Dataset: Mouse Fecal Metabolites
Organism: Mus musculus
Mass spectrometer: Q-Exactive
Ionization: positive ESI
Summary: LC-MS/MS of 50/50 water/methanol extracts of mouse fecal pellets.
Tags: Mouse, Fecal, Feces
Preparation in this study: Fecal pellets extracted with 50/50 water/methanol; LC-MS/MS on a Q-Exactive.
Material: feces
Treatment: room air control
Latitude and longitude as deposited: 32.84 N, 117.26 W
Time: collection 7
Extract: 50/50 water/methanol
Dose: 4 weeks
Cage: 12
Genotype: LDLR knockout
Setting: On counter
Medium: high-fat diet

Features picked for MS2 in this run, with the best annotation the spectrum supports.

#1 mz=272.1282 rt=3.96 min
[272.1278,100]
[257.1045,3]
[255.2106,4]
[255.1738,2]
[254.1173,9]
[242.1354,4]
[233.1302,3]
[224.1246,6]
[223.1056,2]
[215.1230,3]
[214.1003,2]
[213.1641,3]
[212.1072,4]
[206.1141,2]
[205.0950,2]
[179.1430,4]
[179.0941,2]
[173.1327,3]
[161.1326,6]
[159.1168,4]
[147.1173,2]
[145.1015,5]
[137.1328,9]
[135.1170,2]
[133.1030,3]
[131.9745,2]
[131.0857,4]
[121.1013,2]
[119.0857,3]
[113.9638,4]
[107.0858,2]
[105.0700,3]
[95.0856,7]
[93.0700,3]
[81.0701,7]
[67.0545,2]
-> Ion formula probably C16H18NO3+. Estimated probability 0.74.
Annotated peaks: m/z 272.1278 C16H18NO3+ (precursor); m/z 257.1045 C15H15NO3+•; m/z 254.1173 C16H16NO2+ loss of H2O; m/z 214.1003 C14H14O2+•; m/z 212.1072 C14H14NO+ loss of C2H4O2; m/z 179.0941 C10H13NO2+•; m/z 173.1327 C13H17+ loss of C3HNO3; m/z 159.1168 C12H15+; m/z 147.1173 C11H15+; m/z 145.1015 C11H13+; m/z 135.1170 C10H15+; m/z 131.0857 C10H11+; m/z 121.1013 C9H13+; m/z 119.0857 C9H11+; m/z 107.0858 C8H11+; m/z 105.0700 C8H9+; m/z 95.0856 C7H11+; m/z 93.0700 C7H9+; m/z 81.0701 C6H9+; m/z 67.0545 C5H7+

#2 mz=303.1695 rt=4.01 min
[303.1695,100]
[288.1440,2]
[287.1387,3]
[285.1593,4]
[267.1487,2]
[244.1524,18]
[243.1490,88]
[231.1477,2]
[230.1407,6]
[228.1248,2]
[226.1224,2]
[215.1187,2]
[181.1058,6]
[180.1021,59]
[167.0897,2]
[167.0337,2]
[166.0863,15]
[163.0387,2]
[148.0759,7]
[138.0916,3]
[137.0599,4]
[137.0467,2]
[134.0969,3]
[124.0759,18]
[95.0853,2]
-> The ion is C17H23N2O3+. Likely class: Tetrapyrroles and derivatives. Estimated probability 0.99.
Annotated peaks: m/z 303.1695 C17H23N2O3+ (precursor); m/z 285.1593 C17H21N2O2+ loss of H2O; m/z 243.1490 C15H19N2O+ loss of C2H4O2; m/z 180.1021 C10H14NO2+; m/z 166.0863 C9H12NO2+; m/z 148.0759 C9H10NO+; m/z 137.0599 C8H9O2+; m/z 124.0759 C7H10NO+

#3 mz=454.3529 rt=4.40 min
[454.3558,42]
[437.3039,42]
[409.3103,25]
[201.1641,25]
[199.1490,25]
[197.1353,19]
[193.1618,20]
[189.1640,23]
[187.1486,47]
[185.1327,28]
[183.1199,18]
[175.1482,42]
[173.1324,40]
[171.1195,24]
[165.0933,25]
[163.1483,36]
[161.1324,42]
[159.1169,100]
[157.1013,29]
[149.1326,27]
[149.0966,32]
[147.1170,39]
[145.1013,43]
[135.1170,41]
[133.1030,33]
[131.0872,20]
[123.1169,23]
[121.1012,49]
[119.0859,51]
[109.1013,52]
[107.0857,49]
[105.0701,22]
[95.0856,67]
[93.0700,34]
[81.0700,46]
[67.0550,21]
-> Level 3: related to the [M+NH4]+ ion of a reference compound, CCC1C(O)C2C(CC(O)C3(C)C(C(C)CC(C)C(=O)O)CCC23)C2(C)CCC(O)CC12, with -CH2 (-14.0157 Da). (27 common, 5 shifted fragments) That gives C26H44O5 ([M+NH4]+). The scaffold is a hypothesis.
Annotated peaks: m/z 454.3558 C26H48NO5+ (precursor); m/z 201.1641 C15H21+; m/z 199.1490 C15H19+; m/z 189.1640 C14H21+; m/z 187.1486 C14H19+; m/z 185.1327 C14H17+; m/z 175.1482 C13H19+; m/z 173.1324 C13H17+; m/z 163.1483 C12H19+; m/z 161.1324 C12H17+; m/z 159.1169 C12H15+; m/z 157.1013 C12H13+; m/z 149.1326 C11H17+; m/z 147.1170 C11H15+; m/z 145.1013 C11H13+; m/z 135.1170 C10H15+; m/z 123.1169 C9H15+; m/z 121.1012 C9H13+; m/z 119.0859 C9H11+; m/z 109.1013 C8H13+; m/z 107.0857 C8H11+; m/z 105.0701 C8H9+; m/z 95.0856 C7H11+; m/z 93.0700 C7H9+; m/z 81.0700 C6H9+; m/z 67.0550 C5H7+

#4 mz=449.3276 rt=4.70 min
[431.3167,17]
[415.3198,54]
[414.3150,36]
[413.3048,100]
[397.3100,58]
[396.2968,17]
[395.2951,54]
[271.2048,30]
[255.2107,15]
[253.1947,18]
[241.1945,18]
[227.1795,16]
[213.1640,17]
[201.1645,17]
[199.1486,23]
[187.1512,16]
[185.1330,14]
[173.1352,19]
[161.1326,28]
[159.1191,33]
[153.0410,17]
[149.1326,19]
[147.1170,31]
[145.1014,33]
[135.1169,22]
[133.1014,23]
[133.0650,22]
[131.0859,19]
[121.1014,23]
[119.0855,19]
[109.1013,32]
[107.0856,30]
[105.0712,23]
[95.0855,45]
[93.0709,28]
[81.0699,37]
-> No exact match. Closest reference: 5beta-Bufol, CC(CCCC(C)(O)CO)C1CCC2C3C(O)CC4CC(O)CCC4(C)C3CC(O)C12C ([M+H-2H2O]+ 417.3363), shifted by +31.9898 (+O2). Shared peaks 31, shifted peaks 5. Ion formula C27H45O5+. The scaffold is a hypothesis.
Annotated peaks: m/z 431.3167 C27H43O4+ loss of H2O; m/z 413.3048 C27H41O3+ loss of 2 H2O; m/z 395.2951 C27H39O2+ loss of 3 H2O; m/z 271.2048 C19H27O+; m/z 255.2107 C19H27+; m/z 241.1945 C18H25+; m/z 227.1795 C17H23+; m/z 213.1640 C16H21+; m/z 201.1645 C15H21+; m/z 199.1486 C15H19+; m/z 185.1330 C14H17+; m/z 161.1326 C12H17+; m/z 149.1326 C11H17+; m/z 147.1170 C11H15+; m/z 145.1014 C11H13+; m/z 135.1169 C10H15+; m/z 133.1014 C10H13+; m/z 131.0859 C10H11+; m/z 121.1014 C9H13+; m/z 119.0855 C9H11+; m/z 109.1013 C8H13+; m/z 107.0856 C8H11+; m/z 95.0855 C7H11+

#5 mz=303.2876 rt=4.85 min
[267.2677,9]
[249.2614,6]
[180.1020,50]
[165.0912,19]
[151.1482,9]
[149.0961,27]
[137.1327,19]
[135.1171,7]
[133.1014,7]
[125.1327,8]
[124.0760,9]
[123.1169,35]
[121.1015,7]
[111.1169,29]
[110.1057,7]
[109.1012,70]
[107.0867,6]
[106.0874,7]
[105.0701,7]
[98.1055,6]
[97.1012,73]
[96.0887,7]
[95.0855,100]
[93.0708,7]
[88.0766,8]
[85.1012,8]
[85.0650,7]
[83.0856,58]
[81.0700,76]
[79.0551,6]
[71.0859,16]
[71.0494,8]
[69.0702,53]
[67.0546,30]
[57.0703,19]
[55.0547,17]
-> Level 3: related to the [M+H-H2O]+ ion of 9,10-Dihydroxystearic acid, CCCCCCCCC(O)C(O)CCCCCCCC(=O)O, with +H4 (+4.0313 Da). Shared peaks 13, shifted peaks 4. That gives C18H39O3+. Treat the relationship as a lead only.
Annotated peaks: m/z 267.2677 C18H35O+ loss of 2 H2O; m/z 151.1482 C11H19+; m/z 137.1327 C10H17+; m/z 123.1169 C9H15+; m/z 111.1169 C8H15+; m/z 109.1012 C8H13+; m/z 97.1012 C7H13+; m/z 95.0855 C7H11+; m/z 85.1012 C6H13+; m/z 83.0856 C6H11+; m/z 81.0700 C6H9+; m/z 71.0859 C5H11+; m/z 69.0702 C5H9+; m/z 67.0546 C5H7+; m/z 57.0703 C4H9+; m/z 55.0547 C4H7+
